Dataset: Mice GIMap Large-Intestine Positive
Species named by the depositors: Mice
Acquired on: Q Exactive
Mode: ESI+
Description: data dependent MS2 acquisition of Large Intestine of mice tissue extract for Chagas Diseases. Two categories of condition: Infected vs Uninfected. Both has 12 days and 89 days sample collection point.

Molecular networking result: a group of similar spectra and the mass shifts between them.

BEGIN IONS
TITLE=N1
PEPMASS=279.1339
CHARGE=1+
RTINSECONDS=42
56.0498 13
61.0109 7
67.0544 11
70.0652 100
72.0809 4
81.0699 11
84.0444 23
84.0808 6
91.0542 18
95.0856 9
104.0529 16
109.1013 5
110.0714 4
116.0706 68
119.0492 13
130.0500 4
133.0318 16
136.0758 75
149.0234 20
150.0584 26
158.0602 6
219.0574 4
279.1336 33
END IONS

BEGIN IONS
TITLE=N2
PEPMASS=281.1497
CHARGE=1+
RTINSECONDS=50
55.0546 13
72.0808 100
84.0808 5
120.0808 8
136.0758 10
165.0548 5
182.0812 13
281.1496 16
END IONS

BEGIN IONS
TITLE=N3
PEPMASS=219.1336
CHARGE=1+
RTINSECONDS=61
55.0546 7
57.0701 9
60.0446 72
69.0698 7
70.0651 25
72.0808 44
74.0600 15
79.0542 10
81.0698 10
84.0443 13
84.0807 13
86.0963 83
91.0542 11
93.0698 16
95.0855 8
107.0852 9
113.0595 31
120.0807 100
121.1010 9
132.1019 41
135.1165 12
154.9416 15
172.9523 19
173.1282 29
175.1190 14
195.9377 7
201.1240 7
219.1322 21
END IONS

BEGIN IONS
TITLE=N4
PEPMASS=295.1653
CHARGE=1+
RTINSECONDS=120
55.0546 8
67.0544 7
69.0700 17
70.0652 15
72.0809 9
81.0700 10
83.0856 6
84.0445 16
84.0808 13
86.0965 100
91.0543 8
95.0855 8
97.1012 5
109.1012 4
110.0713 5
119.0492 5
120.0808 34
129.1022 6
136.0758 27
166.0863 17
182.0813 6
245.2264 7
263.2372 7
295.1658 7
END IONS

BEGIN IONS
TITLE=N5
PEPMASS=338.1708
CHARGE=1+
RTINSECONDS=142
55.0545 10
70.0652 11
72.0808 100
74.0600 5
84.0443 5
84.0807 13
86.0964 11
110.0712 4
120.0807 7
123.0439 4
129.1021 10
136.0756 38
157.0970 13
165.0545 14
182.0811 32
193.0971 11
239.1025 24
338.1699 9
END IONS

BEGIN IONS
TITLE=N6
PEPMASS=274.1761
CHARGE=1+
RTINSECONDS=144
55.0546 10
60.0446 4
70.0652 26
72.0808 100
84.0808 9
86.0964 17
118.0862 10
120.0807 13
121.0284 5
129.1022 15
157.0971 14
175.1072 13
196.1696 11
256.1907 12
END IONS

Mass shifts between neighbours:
N4 - N2: 14.0155 (+CH2)
N4 - N1: 16.0313 (+CH4)
N4 - N3: 76.0316 (+C6H4)
N5 - N2: 57.0211 (+C2H3NO)
N5 - N6: 63.9948 (+C4O)

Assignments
N4: [M+H]+ of C15H22N2O4: H-Leu-Tyr-OH, CC(C)CC(N)C(=O)NC(Cc1ccc(O)cc1)C(=O)O, or an isomer much like it.
N2: Fragments: 182.0812 C9H12NO3+, 136.0758 C8H10NO+, 72.0808 C4H10N+, 55.0546 C4H7+. [M+H]+ of C14H20N2O4. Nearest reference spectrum Val-Tyr, CC(C)C(N)C(=O)NC(Cc1ccc(O)cc1)C(=O)O; the fit is partial, so an isomer is as likely.
N1: Tentative: tyrosyl-proline (C14H18N2O4, [M+H]+), NC(Cc1ccc(O)cc1)C(=O)N1CCCC1C(=O)O, or a close isomer.
N3: Composition C9H19N2O4+; not identified further. Likely class: Carboxylic acids and derivatives.
N5: Likely formula C16H23N3O5 ([M+H]+, ion C16H24N3O5+).
N6: Likely formula C12H23N3O4 ([M+H]+, ion C12H24N3O4+).
